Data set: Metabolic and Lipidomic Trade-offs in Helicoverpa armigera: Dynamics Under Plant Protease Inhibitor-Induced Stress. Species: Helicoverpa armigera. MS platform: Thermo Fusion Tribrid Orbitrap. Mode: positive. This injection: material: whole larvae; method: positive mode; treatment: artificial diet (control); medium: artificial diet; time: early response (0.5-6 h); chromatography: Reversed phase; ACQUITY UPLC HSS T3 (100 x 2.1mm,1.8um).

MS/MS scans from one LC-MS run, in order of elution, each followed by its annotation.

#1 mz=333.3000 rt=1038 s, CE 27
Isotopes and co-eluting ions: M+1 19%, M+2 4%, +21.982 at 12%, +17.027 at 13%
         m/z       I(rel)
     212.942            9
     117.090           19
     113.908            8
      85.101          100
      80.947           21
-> The ion is C19H41O4+. (p = 0.91).
Candidates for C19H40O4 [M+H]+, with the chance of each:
  2-[2-(2-decoxypropoxy)propoxy]propan-1-ol, CCCCCCCCCCOC(C)COC(C)COC(C)CO, p=0.07
  2-[2-(2-tridecoxyethoxy)ethoxy]ethanol, CCCCCCCCCCCCCOCCOCCOCCO, p=0.05
  2-[2-[2-(2-propylheptoxy)propoxy]propoxy]propan-1-ol, CCCCCC(CCC)COC(C)COC(C)COC(C)CO, p=0.04
  something else, p=0.84
Peaks:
  m/z 117.090 C6H13O2+
  m/z 85.101 C6H13+

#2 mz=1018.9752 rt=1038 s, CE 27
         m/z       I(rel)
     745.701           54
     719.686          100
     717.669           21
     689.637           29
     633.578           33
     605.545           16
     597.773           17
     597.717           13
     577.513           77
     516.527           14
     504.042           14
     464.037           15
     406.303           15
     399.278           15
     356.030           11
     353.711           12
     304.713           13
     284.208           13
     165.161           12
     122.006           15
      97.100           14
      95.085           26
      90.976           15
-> triacylglycerol; TG 62:1; C65H124O6; [M+NH4]+.
Peaks:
  m/z 745.701 C49H93O4+
  m/z 719.686 C47H91O4+
  m/z 717.669 C47H89O4+
  m/z 633.578 C41H77O4+
  m/z 605.545 C39H73O4+
  m/z 577.513 C37H69O4+
  m/z 97.100 C7H13+
  m/z 95.085 C7H11+

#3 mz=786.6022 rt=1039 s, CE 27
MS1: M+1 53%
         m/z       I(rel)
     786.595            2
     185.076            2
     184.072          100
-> The ion is C44H85NO8P+. Likely class: Glycerophospholipids. (p = 1.00).
Peaks:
  m/z 786.595 C44H85NO8P+ precursor
  m/z 184.072 C5H15NO4P+

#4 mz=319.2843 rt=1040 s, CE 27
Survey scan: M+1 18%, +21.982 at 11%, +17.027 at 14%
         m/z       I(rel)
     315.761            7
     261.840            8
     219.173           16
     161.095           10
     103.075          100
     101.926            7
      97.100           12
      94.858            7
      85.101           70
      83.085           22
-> Ion C18H39O4+, likely [M+H]+ of C18H38O4; structure open. (p = 0.93).
Candidates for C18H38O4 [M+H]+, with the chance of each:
  1-[2-[2-(2-methoxyethoxy)ethoxy]ethoxy]undecane, CCCCCCCCCCCOCCOCCOCCOC, p=0.11
  something else, p=0.89
Peaks:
  m/z 103.075 C5H11O2+
  m/z 97.100 C7H13+
  m/z 85.101 C6H13+
  m/z 83.085 C6H11+

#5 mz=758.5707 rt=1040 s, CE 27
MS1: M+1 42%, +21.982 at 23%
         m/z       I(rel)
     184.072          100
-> [M+H]+ of PC 34:2, C42H80NO8P. (p = 0.90).
Peaks:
  m/z 184.072 C5H15NO4P+

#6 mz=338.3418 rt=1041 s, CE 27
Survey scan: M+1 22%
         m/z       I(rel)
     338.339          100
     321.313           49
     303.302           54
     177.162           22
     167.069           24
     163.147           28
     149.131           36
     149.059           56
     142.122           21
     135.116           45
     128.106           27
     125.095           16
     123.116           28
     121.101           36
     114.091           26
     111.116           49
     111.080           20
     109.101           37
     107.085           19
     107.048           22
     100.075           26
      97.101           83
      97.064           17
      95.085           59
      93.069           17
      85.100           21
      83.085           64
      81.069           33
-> The ion is C22H44NO+. (p = 1.00).
Peaks:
  m/z 338.339 C22H44NO+ precursor
  m/z 321.313 C22H41O+
  m/z 303.302 C22H39+
  m/z 177.162 C13H21+
  m/z 163.147 C12H19+
  m/z 149.131 C11H17+
  m/z 142.122 C8H16NO+
  m/z 135.116 C10H15+
  m/z 128.106 C7H14NO+
  m/z 125.095 C8H13O+
  m/z 123.116 C9H15+
  m/z 121.101 C9H13+
  m/z 114.091 C6H12NO+
  m/z 111.116 C8H15+
  m/z 111.080 C7H11O+
  m/z 109.101 C8H13+
  m/z 107.085 C8H11+
  m/z 100.075 C5H10NO+
  m/z 97.101 C7H13+
  m/z 97.064 C6H9O+
  m/z 95.085 C7H11+
  m/z 93.069 C7H9+
  m/z 85.100 C6H13+
  m/z 83.085 C6H11+
  m/z 81.069 C6H9+

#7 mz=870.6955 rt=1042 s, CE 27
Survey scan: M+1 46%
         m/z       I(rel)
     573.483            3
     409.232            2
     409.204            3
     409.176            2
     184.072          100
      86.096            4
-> Lipid: PC 42:2 (C50H96NO8P, [M+H]+).
Peaks:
  m/z 184.072 C5H15NO4P+

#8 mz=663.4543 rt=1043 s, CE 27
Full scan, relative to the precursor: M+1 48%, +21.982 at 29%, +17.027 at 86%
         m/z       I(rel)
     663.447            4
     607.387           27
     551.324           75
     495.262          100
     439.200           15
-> Tris(2,4-di-tert-butylphenyl)phosphate, C42H63O4P, [M+H]+, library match (level 2). SMILES CC(C)(C)c1ccc(OP(=O)(Oc2ccc(C(C)(C)C)cc2C(C)(C)C)Oc2ccc(C(C)(C)C)cc2C(C)(C)C)c(C(C)(C)C)c1.
Peaks:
  m/z 663.447 C42H64O4P+ precursor
  m/z 607.387 C38H56O4P+
  m/z 551.324 C34H48O4P+
  m/z 495.262 C30H40O4P+
  m/z 439.200 C26H32O4P+

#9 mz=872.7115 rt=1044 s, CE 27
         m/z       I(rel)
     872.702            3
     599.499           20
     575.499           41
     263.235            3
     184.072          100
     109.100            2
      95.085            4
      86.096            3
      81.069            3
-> Ion C50H99NO8P+, likely [M+H]+ of C50H98NO8P; structure open. (p = 0.91).
Peaks:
  m/z 872.702 C50H99NO8P+ precursor
  m/z 575.499 C37H67O4+
  m/z 184.072 C5H15NO4P+

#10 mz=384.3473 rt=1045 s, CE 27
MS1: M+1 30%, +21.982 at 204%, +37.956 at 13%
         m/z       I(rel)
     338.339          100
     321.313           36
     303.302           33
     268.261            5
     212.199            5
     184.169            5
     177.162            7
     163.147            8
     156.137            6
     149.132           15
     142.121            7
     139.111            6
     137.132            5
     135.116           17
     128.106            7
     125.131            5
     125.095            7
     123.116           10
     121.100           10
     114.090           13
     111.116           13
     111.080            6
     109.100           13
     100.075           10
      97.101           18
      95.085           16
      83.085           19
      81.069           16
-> Ion C23H46NO3+, likely [M+H]+ of C23H45NO3; structure open. (p = 0.97).
Candidates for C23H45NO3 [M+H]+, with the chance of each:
  23-amino-23-oxotricosanoic acid, NC(=O)CCCCCCCCCCCCCCCCCCCCCC(=O)O, p=0.14
  something else, p=0.86
Peaks:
  m/z 338.339 C22H44NO+
  m/z 321.313 C22H41O+
  m/z 303.302 C22H39+
  m/z 268.261 C17H34NO+
  m/z 212.199 C13H26NO+
  m/z 184.169 C11H22NO+
  m/z 177.162 C13H21+
  m/z 163.147 C12H19+
  m/z 156.137 C9H18NO+
  m/z 149.132 C11H17+
  m/z 142.121 C8H16NO+
  m/z 139.111 C9H15O+
  m/z 137.132 C10H17+
  m/z 135.116 C10H15+
  m/z 128.106 C7H14NO+
  m/z 125.131 C9H17+
  m/z 125.095 C8H13O+
  m/z 123.116 C9H15+
  m/z 121.100 C9H13+
  m/z 114.090 C6H12NO+
  m/z 111.116 C8H15+
  m/z 111.080 C7H11O+
  m/z 109.100 C8H13+
  m/z 100.075 C5H10NO+
  m/z 97.101 C7H13+
  m/z 95.085 C7H11+
  m/z 83.085 C6H11+
  m/z 81.069 C6H9+

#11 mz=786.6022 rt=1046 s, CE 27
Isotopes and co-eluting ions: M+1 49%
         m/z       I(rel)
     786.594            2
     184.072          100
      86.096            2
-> The ion is C44H85NO8P+. (p = 1.00).
Peaks:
  m/z 786.594 C44H85NO8P+ precursor
  m/z 184.072 C5H15NO4P+

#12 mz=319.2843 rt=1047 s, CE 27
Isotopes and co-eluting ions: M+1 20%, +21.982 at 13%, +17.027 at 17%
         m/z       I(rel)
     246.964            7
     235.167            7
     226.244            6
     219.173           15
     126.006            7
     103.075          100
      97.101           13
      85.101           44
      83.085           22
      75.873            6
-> Ion C18H39O4+, likely [M+H]+ of C18H38O4; structure open. Likely class: Organooxygen compounds. (p = 0.93).
Candidates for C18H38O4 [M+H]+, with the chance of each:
  1-[2-[2-(2-methoxyethoxy)ethoxy]ethoxy]undecane, CCCCCCCCCCCOCCOCCOCCOC, p=0.11
  something else, p=0.89
Peaks:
  m/z 103.075 C5H11O2+
  m/z 97.101 C7H13+
  m/z 85.101 C6H13+
  m/z 83.085 C6H11+

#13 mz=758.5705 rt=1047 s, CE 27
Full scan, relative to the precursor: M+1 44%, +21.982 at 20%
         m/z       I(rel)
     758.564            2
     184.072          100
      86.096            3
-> [M+H]+ of PC 34:2, C42H80NO8P. (p = 0.99).
Peaks:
  m/z 758.564 C42H81NO8P+ precursor
  m/z 184.072 C5H15NO4P+

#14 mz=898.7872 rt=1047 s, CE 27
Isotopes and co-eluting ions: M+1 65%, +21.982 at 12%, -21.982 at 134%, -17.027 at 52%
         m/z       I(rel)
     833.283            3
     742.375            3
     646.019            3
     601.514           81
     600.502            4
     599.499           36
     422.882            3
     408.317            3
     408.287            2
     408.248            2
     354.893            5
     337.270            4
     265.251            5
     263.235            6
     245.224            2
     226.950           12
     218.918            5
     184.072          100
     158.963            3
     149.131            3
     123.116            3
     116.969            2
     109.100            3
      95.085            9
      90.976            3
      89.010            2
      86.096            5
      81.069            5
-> triacylglycerol; TG 54:5; C57H100O6; [M+NH4]+.
Peaks:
  m/z 601.514 C39H69O4+
  m/z 599.499 C39H67O4+
  m/z 265.251 C18H33O+
  m/z 263.235 C18H31O+
  m/z 95.085 C7H11+
  m/z 81.069 C6H9+

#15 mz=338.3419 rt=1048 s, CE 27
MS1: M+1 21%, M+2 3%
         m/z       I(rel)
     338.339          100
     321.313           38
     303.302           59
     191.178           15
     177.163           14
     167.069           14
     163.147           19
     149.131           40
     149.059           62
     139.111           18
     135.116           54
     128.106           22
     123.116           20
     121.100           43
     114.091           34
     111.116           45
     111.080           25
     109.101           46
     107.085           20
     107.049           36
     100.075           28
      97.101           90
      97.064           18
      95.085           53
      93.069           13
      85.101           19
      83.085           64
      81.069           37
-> FA 22:1 amide, C22H43NO, [M+H]+ (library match). May be an in-source fragment of 10.
Peaks:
  m/z 338.339 C22H44NO+ precursor
  m/z 321.313 C22H41O+
  m/z 303.302 C22H39+
  m/z 177.163 C13H21+
  m/z 163.147 C12H19+
  m/z 149.131 C11H17+
  m/z 139.111 C9H15O+
  m/z 135.116 C10H15+
  m/z 128.106 C7H14NO+
  m/z 123.116 C9H15+
  m/z 121.100 C9H13+
  m/z 114.091 C6H12NO+
  m/z 111.116 C8H15+
  m/z 111.080 C7H11O+
  m/z 109.101 C8H13+
  m/z 107.085 C8H11+
  m/z 100.075 C5H10NO+
  m/z 97.101 C7H13+
  m/z 97.064 C6H9O+
  m/z 95.085 C7H11+
  m/z 93.069 C7H9+
  m/z 85.101 C6H13+
  m/z 83.085 C6H11+
  m/z 81.069 C6H9+

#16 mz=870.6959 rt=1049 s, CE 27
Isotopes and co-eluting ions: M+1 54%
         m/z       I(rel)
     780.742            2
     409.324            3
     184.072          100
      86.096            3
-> Level 3: PC 42:2 | C50H96NO8P | [M+H]+.
Peaks:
  m/z 184.072 C5H15NO4P+

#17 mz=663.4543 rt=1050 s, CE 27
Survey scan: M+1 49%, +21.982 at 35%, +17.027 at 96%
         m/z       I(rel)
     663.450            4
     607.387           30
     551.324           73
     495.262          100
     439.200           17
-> Neutral formula C42H63O4P ([M+H]+); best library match Tris(2,4-di-tert-butylphenyl)phosphate, SMILES CC(C)(C)c1ccc(OP(=O)(Oc2ccc(C(C)(C)C)cc2C(C)(C)C)Oc2ccc(C(C)(C)C)cc2C(C)(C)C)c(C(C)(C)C)c1. Regioisomers cannot be ruled out by MS2.
Peaks:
  m/z 663.450 C42H64O4P+ precursor
  m/z 607.387 C38H56O4P+
  m/z 551.324 C34H48O4P+
  m/z 495.262 C30H40O4P+
  m/z 439.200 C26H32O4P+

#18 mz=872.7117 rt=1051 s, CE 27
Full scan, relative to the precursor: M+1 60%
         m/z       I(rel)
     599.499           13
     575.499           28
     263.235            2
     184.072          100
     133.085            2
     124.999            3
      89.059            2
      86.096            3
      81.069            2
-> Lipid: PC 42:1 (C50H98NO8P, [M+H]+).
Peaks:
  m/z 575.499 C37H67O4+
  m/z 184.072 C5H15NO4P+

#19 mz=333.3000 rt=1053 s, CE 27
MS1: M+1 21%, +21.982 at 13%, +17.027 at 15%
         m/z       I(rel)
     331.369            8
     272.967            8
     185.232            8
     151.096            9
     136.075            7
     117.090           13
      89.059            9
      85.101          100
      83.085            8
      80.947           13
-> Ion C19H41O4+, likely [M+H]+ of C19H40O4; structure open. (p = 0.94).
Candidates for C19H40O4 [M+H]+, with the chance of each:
  1-[1-(1-decoxypropan-2-yloxy)propan-2-yloxy]propan-2-ol, CCCCCCCCCCOCC(C)OCC(C)OCC(C)O, p=0.26
  2-[2-(2-tridecoxyethoxy)ethoxy]ethanol, CCCCCCCCCCCCCOCCOCCOCCO, p=0.11
  CC(CO)OCC(C)OCC(C)OC(C)(C)C(C)CC(C)(C)C, p=0.03
  something else, p=0.60
Peaks:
  m/z 151.096 C6H15O4+
  m/z 117.090 C6H13O2+
  m/z 85.101 C6H13+
  m/z 83.085 C6H11+

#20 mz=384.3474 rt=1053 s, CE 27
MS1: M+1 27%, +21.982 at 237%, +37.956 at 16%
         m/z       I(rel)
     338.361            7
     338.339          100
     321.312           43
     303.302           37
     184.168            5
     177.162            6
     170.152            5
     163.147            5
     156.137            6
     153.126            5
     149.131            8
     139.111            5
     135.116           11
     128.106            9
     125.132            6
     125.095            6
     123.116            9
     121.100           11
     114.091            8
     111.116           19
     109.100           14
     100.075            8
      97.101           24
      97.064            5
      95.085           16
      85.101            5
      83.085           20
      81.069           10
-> Ion C23H46NO3+, likely [M+H]+ of C23H45NO3; structure open. (p = 0.97).
Candidates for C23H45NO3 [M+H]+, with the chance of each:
  23-amino-23-oxotricosanoic acid, NC(=O)CCCCCCCCCCCCCCCCCCCCCC(=O)O, p=0.14
  something else, p=0.86
Peaks:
  m/z 338.339 C22H44NO+
  m/z 321.312 C22H41O+
  m/z 303.302 C22H39+
  m/z 184.168 C11H22NO+
  m/z 177.162 C13H21+
  m/z 170.152 C10H20NO+
  m/z 163.147 C12H19+
  m/z 156.137 C9H18NO+
  m/z 153.126 C10H17O+
  m/z 149.131 C11H17+
  m/z 139.111 C9H15O+
  m/z 135.116 C10H15+
  m/z 128.106 C7H14NO+
  m/z 125.132 C9H17+
  m/z 125.095 C8H13O+
  m/z 123.116 C9H15+
  m/z 121.100 C9H13+
  m/z 114.091 C6H12NO+
  m/z 111.116 C8H15+
  m/z 109.100 C8H13+
  m/z 100.075 C5H10NO+
  m/z 97.101 C7H13+
  m/z 97.064 C6H9O+
  m/z 95.085 C7H11+
  m/z 85.101 C6H13+
  m/z 83.085 C6H11+
  m/z 81.069 C6H9+
